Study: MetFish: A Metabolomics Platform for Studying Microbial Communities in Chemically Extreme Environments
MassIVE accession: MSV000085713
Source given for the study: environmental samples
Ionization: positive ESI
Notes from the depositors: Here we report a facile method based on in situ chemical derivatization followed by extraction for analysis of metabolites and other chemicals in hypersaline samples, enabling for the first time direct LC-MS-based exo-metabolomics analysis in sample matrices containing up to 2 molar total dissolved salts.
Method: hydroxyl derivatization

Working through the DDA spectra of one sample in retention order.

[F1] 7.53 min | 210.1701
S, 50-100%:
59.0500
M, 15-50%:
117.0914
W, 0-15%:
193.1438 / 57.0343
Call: C9H24NO4+; most likely C9H20O4 as [M+NH4]+. No structure assigned. Likely class: Organooxygen compounds.
Peaks: 57.0343: C3H5O+ | 59.0500: C3H7O+ | 117.0914: C6H13O2+ | 193.1438: C9H21O4+
Structure candidates for C9H20O4 [M+NH4]+, most likely first: 1-[2-(2-hydroxypropoxy)propoxy]propan-2-ol, CC(O)COCC(C)OCC(C)O (14%) | 3-[3-(3-hydroxypropoxy)propoxy]propan-1-ol, OCCCOCCCOCCCO (12%) | 2-[2-(2-hydroxypropoxy)propoxy]propan-1-ol, CC(O)COC(C)COC(C)CO (7%) | something else (67%)

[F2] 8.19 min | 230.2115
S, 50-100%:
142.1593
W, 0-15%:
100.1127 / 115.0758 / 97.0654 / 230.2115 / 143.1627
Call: C13H28NO2+; most likely C13H27NO2 as [M+H]+. No structure assigned.
Peaks: 97.0654: C6H9O+ | 100.1127: C6H14N+ | 115.0758: C6H11O2+ | 142.1593: C9H20N+ | 230.2115: C13H28NO2+ (precursor)
Structure candidates for C13H27NO2 [M+H]+, most likely first: ethyl 3-(dibutylamino)propanoate, CCCCN(CCCC)CCC(=O)OCC (11%) | methyl 3-(dibutylamino)-2-methylpropanoate, CCCCN(CCCC)CC(C)C(=O)OC (7%) | something else (82%)

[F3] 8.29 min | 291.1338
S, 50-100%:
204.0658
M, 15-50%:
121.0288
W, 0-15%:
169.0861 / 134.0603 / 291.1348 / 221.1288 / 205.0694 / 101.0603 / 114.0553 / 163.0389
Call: C15H19N2O4+; most likely C15H18N2O4 as [M+H]+. No structure assigned.
Peaks: 101.0603: C5H9O2+ | 114.0553: C5H8NO2+ | 121.0288: C7H5O2+ | 134.0603: C8H8NO+ | 163.0389: C9H7O3+ | 169.0861: C9H13O3+ | 204.0658: C11H10NO3+ | 221.1288: C12H17N2O2+ | 291.1348: C15H19N2O4+ (precursor)

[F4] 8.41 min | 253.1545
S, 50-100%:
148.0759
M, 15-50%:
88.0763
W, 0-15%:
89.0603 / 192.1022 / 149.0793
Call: C13H21N2O3+; most likely C13H20N2O3 as [M+H]+. No structure assigned. Likely class: Benzene and substituted derivatives.
Peaks: 88.0763: C4H10NO+ | 148.0759: C9H10NO+ | 192.1022: C11H14NO2+
Structure candidates for C13H20N2O3 [M+H]+, most likely first: 4-(dimethylamino)-N,N-bis(2-hydroxyethyl)benzamide, CN(C)c1ccc(C(=O)N(CCO)CCO)cc1 (18%) | 4-(ethylamino)-N,N-bis(2-hydroxyethyl)benzamide, CCNc1ccc(C(=O)N(CCO)CCO)cc1 (3%) | something else (79%)

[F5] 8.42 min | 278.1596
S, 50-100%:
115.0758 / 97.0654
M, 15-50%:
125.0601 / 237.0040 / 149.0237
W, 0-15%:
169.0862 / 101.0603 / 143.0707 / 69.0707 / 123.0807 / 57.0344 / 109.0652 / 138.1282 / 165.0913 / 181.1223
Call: C12H24NO6+; most likely C12H20O6 as [M+NH4]+. No structure assigned.
Peaks: 57.0344: C3H5O+ | 69.0707: C5H9+ | 97.0654: C6H9O+ | 101.0603: C5H9O2+ | 109.0652: C7H9O+ | 115.0758: C6H11O2+ | 123.0807: C8H11O+ | 125.0601: C7H9O2+ | 143.0707: C7H11O3+ | 149.0237: C8H5O3+ | 165.0913: C10H13O2+ | 169.0862: C9H13O3+ | 181.1223: C11H17O2+

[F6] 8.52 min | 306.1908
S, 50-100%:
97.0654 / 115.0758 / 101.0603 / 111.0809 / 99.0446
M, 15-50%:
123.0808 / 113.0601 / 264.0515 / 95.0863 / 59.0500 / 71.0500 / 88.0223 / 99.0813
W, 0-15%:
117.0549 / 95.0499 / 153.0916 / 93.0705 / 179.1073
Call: C14H28NO6+; most likely C14H24O6 as [M+NH4]+. No structure assigned.
Peaks: 59.0500: C3H7O+ | 71.0500: C4H7O+ | 93.0705: C7H9+ | 95.0499: C6H7O+ | 95.0863: C7H11+ | 97.0654: C6H9O+ | 99.0446: C5H7O2+ | 99.0813: C6H11O+ | 101.0603: C5H9O2+ | 111.0809: C7H11O+ | 113.0601: C6H9O2+ | 115.0758: C6H11O2+ | 117.0549: C5H9O3+ | 123.0808: C8H11O+ | 153.0916: C9H13O2+ | 179.1073: C11H15O2+

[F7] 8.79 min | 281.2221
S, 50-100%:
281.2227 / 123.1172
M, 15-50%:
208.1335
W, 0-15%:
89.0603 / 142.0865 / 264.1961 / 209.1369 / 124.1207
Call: Ion formula C16H29N2O2+; adduct and structure open.
Peaks: 123.1172: C9H15+ | 142.0865: C7H12NO2+ | 208.1335: C12H18NO2+ | 264.1961: C16H26NO2+ | 281.2227: C16H29N2O2+ (precursor)
Structure candidates for C16H28N2O2 [M+H]+, most likely first: CC(C)C1CC(=O)N(C2CC(C)(C)NC(C)(C)C2)C1=O (14%) | CCCC1CC(=O)N(C2CC(C)(C)NC(C)(C)C2)C1=O (8%) | something else (78%)

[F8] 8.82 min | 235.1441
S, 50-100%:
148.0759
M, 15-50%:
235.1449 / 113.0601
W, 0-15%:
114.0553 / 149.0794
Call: C13H19N2O2+; most likely C13H18N2O2 as [M+H]+. No structure assigned.
Peaks: 113.0601: C6H9O2+ | 114.0553: C5H8NO2+ | 148.0759: C9H10NO+ | 235.1449: C13H19N2O2+ (precursor)
Structure candidates for C13H18N2O2 [M+H]+, most likely first: [4-(dimethylamino)phenyl]-morpholin-4-ylmethanone, CN(C)c1ccc(C(=O)N2CCOCC2)cc1 (21%) | [3-(dimethylamino)phenyl]-morpholin-4-ylmethanone, CN(C)c1cccc(C(=O)N2CCOCC2)c1 (5%) | something else (74%)

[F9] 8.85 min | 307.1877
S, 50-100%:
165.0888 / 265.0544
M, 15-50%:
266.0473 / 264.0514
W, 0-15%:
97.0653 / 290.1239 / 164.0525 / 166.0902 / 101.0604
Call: Ion formula C16H28NaO4+; adduct and structure open.
Peaks: 97.0653: C6H9O+ | 101.0604: C5H9O2+ | 165.0888: C8H14NaO2+

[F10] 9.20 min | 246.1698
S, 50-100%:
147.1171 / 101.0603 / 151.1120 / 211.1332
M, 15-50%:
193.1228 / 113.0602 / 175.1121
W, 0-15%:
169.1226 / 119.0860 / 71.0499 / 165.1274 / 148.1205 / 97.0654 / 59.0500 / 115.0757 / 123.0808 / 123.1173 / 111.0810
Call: C12H24NO4+; most likely C12H20O4 as [M+NH4]+. No structure assigned.
Peaks: 59.0500: C3H7O+ | 71.0499: C4H7O+ | 97.0654: C6H9O+ | 101.0603: C5H9O2+ | 111.0810: C7H11O+ | 113.0602: C6H9O2+ | 115.0757: C6H11O2+ | 119.0860: C9H11+ | 123.0808: C8H11O+ | 123.1173: C9H15+ | 147.1171: C11H15+ | 151.1120: C10H15O+ | 165.1274: C11H17O+ | 169.1226: C10H17O2+ | 175.1121: C12H15O+ | 193.1228: C12H17O2+ | 211.1332: C12H19O3+

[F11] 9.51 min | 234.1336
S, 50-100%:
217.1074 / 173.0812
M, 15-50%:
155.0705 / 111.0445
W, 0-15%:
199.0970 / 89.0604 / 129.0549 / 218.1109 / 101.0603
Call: Ion formula C10H20NO5+; adduct and structure open.
Peaks: 89.0604: C4H9O2+ | 101.0603: C5H9O2+ | 111.0445: C6H7O2+ | 129.0549: C6H9O3+ | 155.0705: C8H11O3+ | 173.0812: C8H13O4+ | 199.0970: C10H15O4+ | 217.1074: C10H17O5+

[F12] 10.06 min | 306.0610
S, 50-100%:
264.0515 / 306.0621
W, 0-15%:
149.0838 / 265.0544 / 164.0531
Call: Ion C14H12NO7+; neutral C14H11NO7, RDBE 10; structure open.
Peaks: 264.0515: C12H10NO6+ | 306.0621: C14H12NO7+ (precursor)

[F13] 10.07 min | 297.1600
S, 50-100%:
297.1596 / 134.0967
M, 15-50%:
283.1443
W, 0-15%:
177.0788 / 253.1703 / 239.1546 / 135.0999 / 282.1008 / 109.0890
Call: Ion formula C18H21N2O2+; adduct and structure open.
Peaks: 134.0967: C9H12N+ | 177.0788: C10H11NO2+• | 239.1546: C16H19N2+ | 253.1703: C17H21N2+ | 297.1596: C18H21N2O2+ (precursor)

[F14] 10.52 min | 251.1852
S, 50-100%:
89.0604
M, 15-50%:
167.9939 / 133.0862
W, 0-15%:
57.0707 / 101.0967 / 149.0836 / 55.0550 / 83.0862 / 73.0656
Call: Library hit: Tetraethyleneglycol monobutyl ether; C12H26O5; [M+H]+; CCCCOCCOCCOCCOCCO.
Peaks: 55.0550: C4H7+ | 57.0707: C4H9+ (piece *CCCC) | 73.0656: C4H9O+ (piece *OCCCC) | 83.0862: C6H11+ | 89.0604: C4H9O2+ (piece *CCOCCO) | 101.0967: C6H13O+ (piece *CCOCCCC) | 133.0862: C6H13O3+ (piece *CCOCCOCCO)

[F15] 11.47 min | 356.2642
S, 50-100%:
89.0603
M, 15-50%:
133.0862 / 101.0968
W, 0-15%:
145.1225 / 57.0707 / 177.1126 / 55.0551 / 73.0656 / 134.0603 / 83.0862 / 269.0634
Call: C16H38NO7+; most likely C16H34O7 as [M+NH4]+. No structure assigned. Likely class: Organooxygen compounds.
Peaks: 55.0551: C4H7+ | 57.0707: C4H9+ | 73.0656: C4H9O+ | 83.0862: C6H11+ | 89.0603: C4H9O2+ | 101.0968: C6H13O+ | 133.0862: C6H13O3+ | 145.1225: C8H17O2+ | 177.1126: C8H17O4+
Structure candidates for C16H34O7 [M+NH4]+, most likely first: CCCCOCCOCCOCCOCCOCCOCCO (54%) | something else (46%)

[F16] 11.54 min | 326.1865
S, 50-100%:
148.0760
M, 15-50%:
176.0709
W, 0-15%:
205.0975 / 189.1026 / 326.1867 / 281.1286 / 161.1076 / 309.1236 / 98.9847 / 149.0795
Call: C19H24N3O2+; most likely C19H23N3O2 as [M+H]+. No structure assigned.
Peaks: 148.0760: C9H10NO+ | 161.1076: C10H13N2+ | 176.0709: C10H10NO2+ | 189.1026: C11H13N2O+ | 205.0975: C11H13N2O2+ | 326.1867: C19H24N3O2+ (precursor)

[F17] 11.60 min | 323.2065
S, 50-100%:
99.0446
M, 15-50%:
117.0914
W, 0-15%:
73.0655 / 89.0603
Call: C15H31O7+; most likely C15H30O7 as [M+H]+. No structure assigned.
Peaks: 73.0655: C4H9O+ | 89.0603: C4H9O2+ | 99.0446: C5H7O2+ | 117.0914: C6H13O2+
Structure candidates for C15H30O7 [M+H]+, most likely first: CCOCCOCCOCCC(=O)OCCOCCOCC (in silico) (16%) | something else (84%)

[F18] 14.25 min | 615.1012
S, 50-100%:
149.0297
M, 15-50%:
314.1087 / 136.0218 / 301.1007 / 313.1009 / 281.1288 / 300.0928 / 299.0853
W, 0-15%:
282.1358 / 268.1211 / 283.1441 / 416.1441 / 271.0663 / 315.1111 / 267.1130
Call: Best formula C28H16F2N8O5S as [M+H]+; not identified further.

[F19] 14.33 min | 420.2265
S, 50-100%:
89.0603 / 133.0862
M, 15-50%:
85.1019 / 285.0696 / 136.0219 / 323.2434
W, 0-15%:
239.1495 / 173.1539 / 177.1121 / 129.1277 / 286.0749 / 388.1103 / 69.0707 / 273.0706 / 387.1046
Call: Ion formula C16H38NO9S+; adduct and structure open. Likely class: Organic sulfuric acids and derivatives.
Peaks: 69.0707: C5H9+ | 85.1019: C6H13+ | 89.0603: C4H9O2+ | 129.1277: C8H17O+ | 133.0862: C6H13O3+ | 173.1539: C10H21O2+ | 177.1121: C8H17O4+ | 239.1495: C10H23O6+ | 323.2434: C16H35O6+

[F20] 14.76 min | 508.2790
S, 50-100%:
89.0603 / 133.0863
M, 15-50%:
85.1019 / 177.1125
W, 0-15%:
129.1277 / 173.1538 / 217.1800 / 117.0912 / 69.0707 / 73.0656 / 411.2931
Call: C20H46NO11S+; most likely C20H42O11S as [M+NH4]+. No structure assigned. Likely class: Organic sulfuric acids and derivatives.
Peaks: 69.0707: C5H9+ | 73.0656: C4H9O+ | 85.1019: C6H13+ | 89.0603: C4H9O2+ | 117.0912: C6H13O2+ | 129.1277: C8H17O+ | 133.0863: C6H13O3+ | 173.1538: C10H21O2+ | 177.1125: C8H17O4+ | 217.1800: C12H25O3+
Structure candidates for C20H42O11S [M+NH4]+, most likely first: CCCCCCOCCOCCOCCOCCOCCOCCOCCOS(=O)(=O)O (in silico) (17%) | something else (83%)

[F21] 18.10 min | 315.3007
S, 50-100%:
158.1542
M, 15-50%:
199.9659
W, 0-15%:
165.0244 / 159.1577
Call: Ion formula C18H39N2O2+; adduct and structure open.
Peaks: 158.1542: C9H20NO+

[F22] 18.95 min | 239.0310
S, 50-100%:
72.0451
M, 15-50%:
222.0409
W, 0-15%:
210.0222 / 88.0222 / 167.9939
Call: C10H11N2OS2+; most likely C10H10N2OS2 as [M+H]+. No structure assigned.
Peaks: 72.0451: C3H6NO+ | 88.0222: C3H6NS+ | 167.9939: C7H6NS2+
Structure candidates for C10H10N2OS2 [M+H]+, most likely first: S-(1,3-benzothiazol-2-yl) N,N-dimethylcarbamothioate, CN(C)C(=O)Sc1nc2ccccc2s1 (38%) | something else (62%)

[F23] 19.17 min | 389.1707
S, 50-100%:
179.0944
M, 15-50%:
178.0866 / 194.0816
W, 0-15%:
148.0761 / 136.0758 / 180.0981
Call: Ion C20H25N2O6+; neutral C20H24N2O6, RDBE 10; structure open.
Peaks: 136.0758: C8H10NO+ | 148.0761: C9H10NO+ | 178.0866: C10H12NO2+ | 179.0944: C10H13NO2+• | 194.0816: C10H12NO3+

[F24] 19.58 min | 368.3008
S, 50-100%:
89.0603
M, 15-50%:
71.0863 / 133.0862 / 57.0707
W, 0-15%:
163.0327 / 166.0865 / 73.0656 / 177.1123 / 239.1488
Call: C18H42NO6+; most likely C18H38O6 as [M+NH4]+. No structure assigned. Likely class: Organooxygen compounds.
Peaks: 57.0707: C4H9+ | 71.0863: C5H11+ | 73.0656: C4H9O+ | 89.0603: C4H9O2+ | 133.0862: C6H13O3+ | 177.1123: C8H17O4+
Structure candidates for C18H38O6 [M+NH4]+, most likely first: 3,6,9,12,15-Pentaoxatricosan-1-ol, CCCCCCCCOCCOCCOCCOCCOCCO (29%) | CCC(C)CCCCOCCOCCOCCOCCOCCO (11%) | something else (60%)

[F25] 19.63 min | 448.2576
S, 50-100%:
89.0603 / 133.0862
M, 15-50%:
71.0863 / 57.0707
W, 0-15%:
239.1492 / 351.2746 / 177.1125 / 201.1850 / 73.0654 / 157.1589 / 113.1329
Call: C18H42NO9S+; most likely C18H38O9S as [M+NH4]+. No structure assigned. Likely class: Organic sulfuric acids and derivatives.
Peaks: 57.0707: C4H9+ | 71.0863: C5H11+ | 73.0654: C4H9O+ | 89.0603: C4H9O2+ | 113.1329: C8H17+ | 133.0862: C6H13O3+ | 157.1589: C10H21O+ | 177.1125: C8H17O4+ | 201.1850: C12H25O2+ | 239.1492: C10H23O6+ | 351.2746: C18H39O6+
Structure candidates for C18H38O9S [M+NH4]+, most likely first: CCCCCCCCOCCOCCOCCOCCOCCOS(=O)(=O)O (53%) | something else (47%)

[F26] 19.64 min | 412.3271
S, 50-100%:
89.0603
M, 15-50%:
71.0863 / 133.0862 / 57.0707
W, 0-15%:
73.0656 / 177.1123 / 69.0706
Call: C20H46NO7+; most likely C20H42O7 as [M+NH4]+. No structure assigned. Likely class: Organooxygen compounds.
Peaks: 57.0707: C4H9+ | 69.0706: C5H9+ | 71.0863: C5H11+ | 73.0656: C4H9O+ | 89.0603: C4H9O2+ | 133.0862: C6H13O3+ | 177.1123: C8H17O4+
Structure candidates for C20H42O7 [M+NH4]+, most likely first: CCCCCCCCOCCOCCOCCOCCOCCOCCO (30%) | CCCCC(CC)COCCOCCOCCOCCOCCOCCO (4%) | something else (66%)

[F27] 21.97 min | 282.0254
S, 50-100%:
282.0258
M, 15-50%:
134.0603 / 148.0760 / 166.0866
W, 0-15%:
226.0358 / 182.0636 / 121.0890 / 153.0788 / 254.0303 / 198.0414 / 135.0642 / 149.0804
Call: C12H12NO3S2+ fits the precursor and fragments; [M+H]+ of C12H11NO3S2. Structure not assigned.
Peaks: 134.0603: C8H8NO+ | 148.0760: C9H10NO+ | 182.0636: C9H12NOS+ | 198.0414: C9H12NS2+ | 226.0358: C10H12NOS2+ | 282.0258: C12H12NO3S2+ (precursor)

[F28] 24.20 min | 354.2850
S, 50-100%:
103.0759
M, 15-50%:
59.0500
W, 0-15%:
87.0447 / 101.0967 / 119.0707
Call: C17H40NO6+; most likely C17H36O6 as [M+NH4]+. No structure assigned. Likely class: Organooxygen compounds.
Peaks: 59.0500: C3H7O+ | 87.0447: C4H7O2+ | 101.0967: C6H13O+ | 103.0759: C5H11O2+ | 119.0707: C5H11O3+
Structure candidates for C17H36O6 [M+NH4]+, most likely first: CCCCOCCOCCOCOCCOCCOCCCC (25%) | something else (75%)

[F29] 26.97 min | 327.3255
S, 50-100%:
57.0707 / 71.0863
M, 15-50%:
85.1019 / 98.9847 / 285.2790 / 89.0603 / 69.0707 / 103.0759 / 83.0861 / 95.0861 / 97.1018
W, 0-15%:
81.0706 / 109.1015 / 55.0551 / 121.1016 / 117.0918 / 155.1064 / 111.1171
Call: C21H43O2+; most likely C21H42O2 as [M+H]+. No structure assigned. Likely class: Fatty Acyls.
Peaks: 55.0551: C4H7+ | 57.0707: C4H9+ | 69.0707: C5H9+ | 71.0863: C5H11+ | 81.0706: C6H9+ | 83.0861: C6H11+ | 85.1019: C6H13+ | 95.0861: C7H11+ | 97.1018: C7H13+ | 103.0759: C5H11O2+ | 109.1015: C8H13+ | 111.1171: C8H15+ | 117.0918: C6H13O2+ | 121.1016: C9H13+
